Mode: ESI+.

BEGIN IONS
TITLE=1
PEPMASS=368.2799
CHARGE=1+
333.2424 100 C21H33O3+ (loss of H2O + NH3)
315.2319 91 C21H31O2+ (loss of 2 H2O + NH3)
216.9819 30
81.0700 27 C6H9+
287.2367 26 C20H31O+ (loss of CH7NO3)
95.0855 25 C7H11+
121.1012 23
107.0855 20 C8H11+
135.1168 20 C10H15+
93.0699 18 C7H9+
END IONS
Ion formula C21H38NO4+; adduct and structure open. (p = 1.00). It comes off at 9.6 min.

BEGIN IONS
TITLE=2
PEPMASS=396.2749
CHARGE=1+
154.1227 100 C9H16NO+
172.1333 84 C9H18NO2+
243.1594 23 C13H23O4+
161.1326 20 C12H17+
101.0598 17 C5H9O2+
212.1646 16 C12H22NO2+
109.1013 13 C8H13+
179.1431 11 C12H19O+
95.0856 11 C7H11+
378.2641 9 C22H36NO4+ (loss of H2O)
END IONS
Tentative composition C22H38NO5+. (p = 0.89). It comes off at 9.0 min.

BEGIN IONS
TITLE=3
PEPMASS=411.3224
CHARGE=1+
196.1696 100 C12H22NO+
182.1541 93 C11H20NO+
199.1805 32 C11H23N2O+
213.1962 29 C12H25N2O+
375.3009 15 C23H39N2O2+ (loss of 2 H2O)
393.3118 13 C23H41N2O3+ (loss of H2O)
411.3206 11 C23H43N2O4+ precursor
210.1852 8 C13H24NO+
394.2956 8 C23H40NO4+ (loss of NH3)
376.2852 8 C23H38NO3+ (loss of H2O + NH3)
END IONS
Ion formula C23H43N2O4+; adduct and structure open. (p = 0.95). It comes off at 9.0 min.

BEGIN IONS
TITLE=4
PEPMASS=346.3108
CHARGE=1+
346.3102 100 C23H40NO+ precursor
233.1900 83 C16H25O+
114.1277 67 C7H16N+
149.0961 5 C10H13O+
127.1116 5 C8H15O+
135.0804 5 C9H11O+
163.1117 4 C11H15O+
107.0855 3 C8H11+
83.0856 3
109.1011 3
END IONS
Ion C23H40NO+, likely [M+H]+ of C23H39NO; structure open. (p = 0.73). It comes off at 9.7 min.

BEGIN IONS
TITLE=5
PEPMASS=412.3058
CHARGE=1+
226.1802 100 C13H24NO2+
123.1168 95 C9H15+
107.0855 58 C8H11+
151.1117 16 C10H15O+
244.1906 13 C13H26NO3+
169.1222 13 C10H17O2+
93.0699 10 C7H9+
81.0700 10 C6H9+
133.1011 9 C10H13+
180.1747 8 C12H22N+
END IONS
Ion C23H42NO5+, likely [M+H]+ of C23H41NO5; structure open. (p = 0.85). It comes off at 9.2 min.

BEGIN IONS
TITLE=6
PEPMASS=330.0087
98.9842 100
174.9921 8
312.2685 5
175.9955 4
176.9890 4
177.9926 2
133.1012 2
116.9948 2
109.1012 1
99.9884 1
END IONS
No confident match or formula. It comes off at 9.4 min.

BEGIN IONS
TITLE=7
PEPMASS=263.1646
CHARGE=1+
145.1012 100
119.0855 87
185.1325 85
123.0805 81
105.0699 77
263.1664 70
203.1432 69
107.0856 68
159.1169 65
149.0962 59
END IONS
No confident match or formula. It comes off at 8.9 min.

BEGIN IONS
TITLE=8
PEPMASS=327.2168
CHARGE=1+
111.0440 100 C6H7O2+
101.0597 85 C5H9O2+
129.0546 53 C6H9O3+
163.1481 41 C12H19+
121.1012 33
98.9841 31
81.0701 28 C6H9+
277.2163 28
181.1586 26 C12H21O+
83.0492 26 C5H7O+
END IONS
Tentative composition C18H31O5+. (p = 0.85). It comes off at 9.6 min.

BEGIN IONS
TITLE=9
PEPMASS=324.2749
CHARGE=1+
173.1536 100 C10H21O2+
115.1117 76 C7H15O+
307.2479 45 C16H35O5+ (loss of NH3)
117.0910 43 C6H13O2+
169.0859 25
151.0753 20
250.1778 10
133.0647 7
101.0961 6 C6H13O+
175.1328 6 C9H19O3+
END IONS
Ion C16H38NO5+, likely [M+NH4]+ of C16H34O5; structure open. (p = 0.97). It comes off at 9.1 min.
Possible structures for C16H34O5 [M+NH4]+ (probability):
- 0.45 CCCCOCC(C)OCC(C)OCC(C)OCC(C)O
- 0.16 3-[3-[3-(3-butoxypropoxy)propoxy]propoxy]propan-1-ol, CCCCOCCCOCCCOCCCOCCCO
- 0.04 2-[2-[2-(2-butoxypropoxy)propoxy]propoxy]propan-1-ol, CCCCOC(C)COC(C)COC(C)COC(C)CO
- 0.35 not listed

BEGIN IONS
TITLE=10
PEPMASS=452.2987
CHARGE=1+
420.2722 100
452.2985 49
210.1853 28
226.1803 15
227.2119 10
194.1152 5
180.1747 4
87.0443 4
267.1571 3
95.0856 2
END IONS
No annotation. It comes off at 9.4 min.

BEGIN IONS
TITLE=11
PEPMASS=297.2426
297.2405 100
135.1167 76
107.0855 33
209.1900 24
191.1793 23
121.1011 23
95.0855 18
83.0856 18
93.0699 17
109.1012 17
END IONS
Unknown. It comes off at 9.6 min.

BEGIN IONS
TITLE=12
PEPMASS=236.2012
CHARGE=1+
208.2062 100 C14H26N+ (loss of CO)
81.0701 79 C6H9+
95.0856 75 C7H11+
152.1434 71 C10H18N+ (loss of C5H8O)
138.1278 66 C9H16N+ (loss of C6H10O)
93.0700 63 C7H9+
124.1121 46 C8H14N+
107.0857 45 C8H11+
166.1590 41 C11H20N+ (loss of C4H6O)
79.0544 35 C6H7+
END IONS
Ion formula C15H26NO+; adduct and structure open. (p = 0.92). It comes off at 8.8 min.

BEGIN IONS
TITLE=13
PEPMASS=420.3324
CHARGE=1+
135.1167 100 C10H15+
195.1225 75 C8H19O5+
89.0597 49
107.0855 34 C8H11+
95.0855 32 C7H11+
191.1793 31 C14H23+
121.1011 26
133.0858 24
109.1012 22 C8H13+
93.0699 17 C7H9+
END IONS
Ion C22H46NO6+, likely [M+NH4]+ of C22H42O6; structure open. (p = 0.91). It comes off at 9.7 min.

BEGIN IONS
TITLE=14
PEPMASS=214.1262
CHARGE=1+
102.0008 100 C3H4NOS+
214.1260 48 C11H20NOS+ precursor
95.0855 5 C7H11+
161.1325 4
81.0700 3
179.1429 2
133.1012 1
109.1012 1
119.0855 1
END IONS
Ion formula C11H20NOS+; adduct and structure open. (p = 1.00). It comes off at 9.5 min.

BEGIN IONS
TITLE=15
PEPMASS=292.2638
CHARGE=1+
247.2057 100 C17H27O+ (loss of C2H7N)
292.2645 60 C19H34NO+ precursor
163.1117 49 C11H15O+
95.0855 10 C7H11+
191.1428 9 C13H19O+
149.0961 8 C10H13O+
109.1013 8 C8H13+
224.1646 7
207.1378 7
135.0804 7 C9H11O+
END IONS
Ion formula C19H34NO+; adduct and structure open. (p = 1.00). It comes off at 9.3 min.

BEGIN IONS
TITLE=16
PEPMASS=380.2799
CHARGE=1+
212.1645 100 C12H22NO2+
93.0699 76 C7H9+
133.1012 68 C10H13+
151.1118 59 C10H15O+
168.1383 26 C10H18NO+
150.1278 13 C10H16N+
110.0964 12 C7H12N+
230.1751 10 C12H24NO3+
166.1591 9 C11H20N+
345.2423 7 C22H33O3+ (loss of H2O + NH3)
END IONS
Ion C22H38NO4+, likely [M+H]+ of C22H37NO4; structure open. (p = 0.84). It comes off at 9.4 min.

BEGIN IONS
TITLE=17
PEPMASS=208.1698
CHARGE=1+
180.1746 100 C12H22N+ (loss of CO)
81.0700 42 C6H9+
124.1121 42 C8H14N+ (loss of C5H8O)
107.0855 35 C8H11+
93.0699 35 C7H9+
110.0964 30 C7H12N+ (loss of C6H10O)
96.0807 29 C6H10N+
95.0855 29 C7H11+
79.0544 27 C6H7+
138.1277 26 C9H16N+ (loss of C4H6O)
END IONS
Ion formula C13H22NO+; adduct and structure open. (p = 0.99). It comes off at 9.5 min.
Possible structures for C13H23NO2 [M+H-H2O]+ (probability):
- 0.11 12-cyanododecanoic acid, N#CCCCCCCCCCCCC(=O)O
- 0.89 not listed

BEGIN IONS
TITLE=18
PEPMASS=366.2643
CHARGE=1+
198.1488 100 C11H20NO2+
93.0700 82 C7H9+
133.1012 71 C10H13+
151.1118 64 C10H15O+
168.1383 26 C10H18NO+
154.1227 15 C9H16NO+
150.1279 14 C10H16N+
110.0964 11 C7H12N+
216.1597 11 C11H22NO3+
135.1168 8 C10H15+
END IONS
Tentative composition C21H36NO4+. (p = 0.79). It comes off at 9.0 min.

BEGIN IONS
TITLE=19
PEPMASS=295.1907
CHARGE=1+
277.1799 100 C17H25O3+ (loss of H2O)
295.1903 89 C17H27O4+ precursor
221.1173 84 C13H17O3+ (loss of C4H10O)
137.0597 64 C8H9O2+
149.0233 53 C8H5O3+
239.1278 39 C13H19O4+ (loss of C4H8)
193.1223 17 C12H17O2+
179.1066 17 C11H15O2+
133.1011 11 C10H13+
161.0961 11 C11H13O+
END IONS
Ion C17H27O4+, likely [M+H]+ of C17H26O4; structure open. (p = 0.98). It comes off at 9.2 min.
Possible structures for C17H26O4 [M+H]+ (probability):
- 0.15 CC(C)(C)C1=CC(O)(CCC(=O)O)C=C(C(C)(C)C)C1=O
- 0.85 not listed

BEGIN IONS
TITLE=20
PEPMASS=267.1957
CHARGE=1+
267.1948 100 C16H27O3+ precursor
249.1850 69 C16H25O2+ (loss of H2O)
109.0648 24 C7H9O+
151.0754 24 C9H11O2+
253.1435 21
95.0856 19 C7H11+
235.1330 17
81.0700 17 C6H9+
93.0699 16 C7H9+
107.0855 15 C8H11+
END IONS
Ion formula C16H27O3+; adduct and structure open. (p = 1.00). It comes off at 9.2 min.

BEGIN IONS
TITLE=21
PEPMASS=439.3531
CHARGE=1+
196.1695 100 C12H22NO+
210.1852 67 C13H24NO+
213.1960 28 C12H25N2O+
227.2117 14 C13H27N2O+
403.3318 9 C25H43N2O2+ (loss of 2 H2O)
421.3427 9 C25H45N2O3+ (loss of H2O)
439.3525 7 C25H47N2O4+ precursor
404.3159 7 C25H42NO3+ (loss of H2O + NH3)
407.2596 7
226.1801 7 C13H24NO2+
END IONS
Ion formula C25H47N2O4+; adduct and structure open. (p = 0.94). It comes off at 9.1 min.

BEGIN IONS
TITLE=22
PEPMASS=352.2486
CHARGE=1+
159.1168 100 C12H15+
271.2056 89 C19H27O+ (loss of CH7NO3)
185.1324 80 C14H17+
289.2162 74 C19H29O2+ (loss of CH5NO2)
317.2110 67 C20H29O3+ (loss of H2O + NH3)
201.1637 56 C15H21+
299.2005 48 C20H27O2+ (loss of 2 H2O + NH3)
291.1954 38 C18H27O3+ (loss of C2H7NO)
243.2108 25 C18H27+
229.1587 21
END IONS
Ion C20H34NO4+, likely [M+NH4]+ of C20H30O4; structure open. (p = 0.99). It comes off at 9.4 min.

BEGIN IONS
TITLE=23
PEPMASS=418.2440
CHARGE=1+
201.1120 100 C10H17O4+
129.0545 57 C6H9O3+
111.0440 47 C6H7O2+
401.2169 26 C20H33O8+ (loss of NH3)
183.1015 25 C10H15O3+
147.0651 25 C6H11O4+
101.0597 19 C5H9O2+
329.1593 11
255.1590 6 C14H23O4+
83.0492 4 C5H7O+
END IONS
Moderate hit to (AA-BD)2 cylic, O=C1CCCCC(=O)OCCCCOC(=O)CCCCC(=O)OCCCCO1; C20H32O8 as [M+NH4]+. The formula is firmer than the structure. It comes off at 9.5 min.

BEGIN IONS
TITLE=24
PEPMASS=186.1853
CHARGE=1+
186.1851 100 C11H24NO+ precursor
88.0757 18 C4H10NO+ (loss of C7H14)
102.0913 11 C5H12NO+ (loss of C6H12)
116.1069 3 C6H14NO+ (loss of C5H10)
81.0700 1 C6H9+
100.0757 1 C5H10NO+ (loss of C6H14)
130.1226 1 C7H16NO+ (loss of C4H8)
83.0856 1 C6H11+
85.1013 1 C6H13+
95.0856 1
END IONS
Ion C11H24NO+, likely [M+H]+ of C11H23NO; structure open. (p = 1.00). It comes off at 9.7 min.
Possible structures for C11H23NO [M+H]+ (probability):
- 0.49 undecanamide, CCCCCCCCCCC(N)=O
- 0.51 not listed

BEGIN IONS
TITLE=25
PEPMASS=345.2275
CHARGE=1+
111.0440 100 C6H7O2+
101.0597 80 C5H9O2+
129.0545 65 C6H9O3+
163.1480 47 C12H19+
181.1586 41 C12H21O+
147.0651 35 C6H11O4+
199.1691 29 C12H23O2+
121.1011 25
277.2161 23
81.0700 19 C6H9+
END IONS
Ion C18H33O6+, likely [M+H]+ of C18H32O6; structure open. (p = 0.97). It comes off at 9.6 min.
Possible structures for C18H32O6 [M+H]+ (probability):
- 0.12 O=C(O)CCCCCCCCCCCOC(=O)CCCCC(=O)O (in silico)
- 0.88 not listed

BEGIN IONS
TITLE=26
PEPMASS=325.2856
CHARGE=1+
226.1802 100 C13H24NO2+ (loss of C6H13N)
325.2851 42 C19H37N2O2+ precursor
180.1746 32 C12H22N+
100.1120 26 C6H14N+
308.2573 23 C19H34NO2+ (loss of NH3)
208.1695 15 C13H22NO+
83.0856 6 C6H11+
174.1570 6
115.1117 5 C7H15O+
163.1481 5 C12H19+
END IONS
Ion formula C19H37N2O2+; adduct and structure open. (p = 0.98). It comes off at 9.1 min.

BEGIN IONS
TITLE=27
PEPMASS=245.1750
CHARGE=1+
149.1325 100 C11H17+ (loss of C2H8O4)
245.1742 78 C13H25O4+ precursor
189.1121 77 C9H17O4+ (loss of C4H8)
125.0961 74 C8H13O+
97.1012 57 C7H13+
167.1431 53 C11H19O+ (loss of C2H6O3)
83.0857 39 C6H11+
107.0855 33 C8H11+
81.0700 28 C6H9+
93.0699 27 C7H9+
END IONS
Ion C13H25O4+, likely [M+H]+ of C13H24O4; structure open. (p = 0.96). It comes off at 9.6 min.
Possible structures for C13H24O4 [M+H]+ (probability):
- 0.13 12-methoxy-12-oxododecanoic acid, COC(=O)CCCCCCCCCCC(=O)O
- 0.07 Brassylic acid, O=C(O)CCCCCCCCCCCC(=O)O
- 0.80 not listed

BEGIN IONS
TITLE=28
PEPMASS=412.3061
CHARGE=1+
168.1383 100 C10H18NO+
186.1488 54 C10H20NO2+
394.2957 21 C23H40NO4+ (loss of H2O)
226.1802 18 C13H24NO2+
376.2849 12 C23H38NO3+ (loss of 2 H2O)
196.1696 8 C12H22NO+
81.0700 7 C6H9+
154.1227 7 C9H16NO+
180.1746 6 C12H22N+
133.1012 5 C10H13+
END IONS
Ion C23H42NO5+, likely [M+H]+ of C23H41NO5; structure open. (p = 0.93). It comes off at 9.7 min.

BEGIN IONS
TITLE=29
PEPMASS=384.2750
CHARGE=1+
140.1069 100 C8H14NO+
158.1175 41 C8H16NO2+
95.0855 13 C7H11+
348.2533 11 C21H34NO3+ (loss of 2 H2O)
97.1012 7 C7H13+
123.0804 3
122.0964 2
366.2637 2
81.0700 2
163.1479 1
END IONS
Ion C21H38NO5+, likely [M+H]+ of C21H37NO5; structure open. (p = 0.98). It comes off at 9.1 min.
Possible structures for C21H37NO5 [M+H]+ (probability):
- 0.12 O=C(O)CCCCCCCCCCCC(=O)NCC1CCC(C(=O)O)CC1 (in silico)
- 0.88 not listed

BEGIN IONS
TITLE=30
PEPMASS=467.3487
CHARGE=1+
210.1853 100 C13H24NO+
224.1647 37 C13H22NO2+
227.2119 24 C13H27N2O+
223.1805 11 C13H23N2O+
161.1325 11 C12H17+
241.1911 10 C13H25N2O2+
467.3475 9 C26H47N2O5+ precursor
228.1957 9 C13H26NO2+
226.1803 8 C13H24NO2+
449.3384 8 C26H45N2O4+ (loss of H2O)
END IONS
Ion C26H47N2O5+, likely [M+H]+ of C26H46N2O5; structure open. (p = 0.84). It comes off at 8.9 min.

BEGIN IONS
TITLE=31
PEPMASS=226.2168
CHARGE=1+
226.2166 100 C14H28NO+ precursor
191.1794 59 C14H23+ (loss of H2O + NH3)
83.0857 41 C6H11+
209.1900 40 C14H25O+ (loss of NH3)
95.0856 38 C7H11+
97.1012 36 C7H13+
135.1168 34
81.0701 29 C6H9+
121.1012 28
109.1012 24 C8H13+
END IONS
Ion formula C14H28NO+; adduct and structure open. (p = 1.00). It comes off at 8.8 min.

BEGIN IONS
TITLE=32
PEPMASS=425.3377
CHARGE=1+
182.1539 100 C11H20NO+
199.1803 38 C11H23N2O+
210.1851 35 C13H24NO+
389.3162 10 C24H41N2O2+ (loss of 2 H2O)
196.1694 9 C12H22NO+
407.3266 8 C24H43N2O3+ (loss of H2O)
227.2117 8 C13H27N2O+
181.1702 7 C11H21N2+
226.1801 7 C13H24NO2+
425.3363 6 C24H45N2O4+ precursor
END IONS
Ion formula C24H45N2O4+; adduct and structure open. (p = 0.96). It comes off at 9.4 min.

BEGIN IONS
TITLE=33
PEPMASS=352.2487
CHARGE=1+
201.1636 100 C15H21+
229.1587 97
299.2005 64 C20H27O2+ (loss of 2 H2O + NH3)
317.2110 59 C20H29O3+ (loss of H2O + NH3)
271.2055 35 C19H27O+ (loss of CH7NO3)
335.2216 29 C20H31O4+ (loss of NH3)
247.1692 15 C16H23O2+
199.1480 10
211.1479 6
159.1168 5 C12H15+
END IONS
Ion C20H34NO4+, likely [M+NH4]+ of C20H30O4; structure open. (p = 0.98). It comes off at 8.9 min.

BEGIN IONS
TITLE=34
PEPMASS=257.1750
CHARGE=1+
207.1378 100 C13H19O2+ (loss of CH6O2)
189.1272 78 C13H17O+ (loss of CH8O3)
161.1324 49 C12H17+ (loss of C2H8O4)
243.1591 35 C13H23O4+ (loss of CH2)
171.1167 33 C13H15+ (loss of CH10O4)
147.1167 16 C11H15+
111.0440 15 C6H7O2+
123.0803 15 C8H11O+
239.1641 13 C14H23O3+ (loss of H2O)
179.1429 11 C12H19O+ (loss of C2H6O3)
END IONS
Ion formula C14H25O4+; adduct and structure open. (p = 1.00). It comes off at 9.2 min.

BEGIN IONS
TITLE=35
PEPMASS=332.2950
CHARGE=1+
219.1745 100 C15H23O+
332.2951 69 C22H38NO+ precursor
114.1278 39 C7H16N+
127.1117 22 C8H15O+
163.1116 2
314.2833 2
81.0700 1
95.0856 1
END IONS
Ion formula C22H38NO+; adduct and structure open. (p = 1.00). It comes off at 9.6 min.

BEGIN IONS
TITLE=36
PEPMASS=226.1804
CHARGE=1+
180.1746 100 C12H22N+ (loss of CH2O2)
226.1801 40 C13H24NO2+ precursor
124.1121 15 C8H14N+
81.0700 14 C6H9+
163.1481 14 C12H19+ (loss of CH5NO2)
107.0855 13 C8H11+
95.0856 12 C7H11+
138.1277 10 C9H16N+ (loss of C4H8O2)
110.0965 10 C7H12N+
93.0699 10 C7H9+
END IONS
Ion formula C13H24NO2+; adduct and structure open. (p = 1.00). It comes off at 9.5 min.

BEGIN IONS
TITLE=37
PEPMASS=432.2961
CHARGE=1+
133.1012 100 C10H13+
87.0442 14 C4H7O2+
91.0543 11 C7H7+
175.0969 6 C8H15O4+
131.0704 5 C6H11O3+
89.0598 5 C4H9O2+
154.1225 4 C9H16NO+
107.0855 4 C8H11+
105.0698 4
95.0855 3
END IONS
Tentative composition C22H42NO7+. (p = 0.74). It comes off at 9.0 min.

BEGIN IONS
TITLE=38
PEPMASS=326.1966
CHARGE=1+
127.0754 100 C7H11O2+
326.1971 23 C17H28NO5+ precursor
207.1016 21 C12H15O3+
205.1222 10 C13H17O2+
263.1643 9 C16H23O3+ (loss of CH5NO2)
119.0856 9 C9H11+
147.1168 9 C11H15+
95.0856 8 C7H11+
179.1067 7 C11H15O2+
133.1012 7 C10H13+
END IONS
Ion formula C17H28NO5+; adduct and structure open. (p = 0.99). It comes off at 9.2 min.

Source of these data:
Source given for the study: environmental samples
MS platform: Q Exactive
Preparation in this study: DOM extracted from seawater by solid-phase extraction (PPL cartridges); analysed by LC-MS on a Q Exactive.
Sample metadata: extract: solid-phase extraction (PPL); setting: coral reef; method: Q Exactive LC-MS; material: coral reef seawater dissolved organic matter
Dataset: DOM - Curacao Coral Reef
Accession: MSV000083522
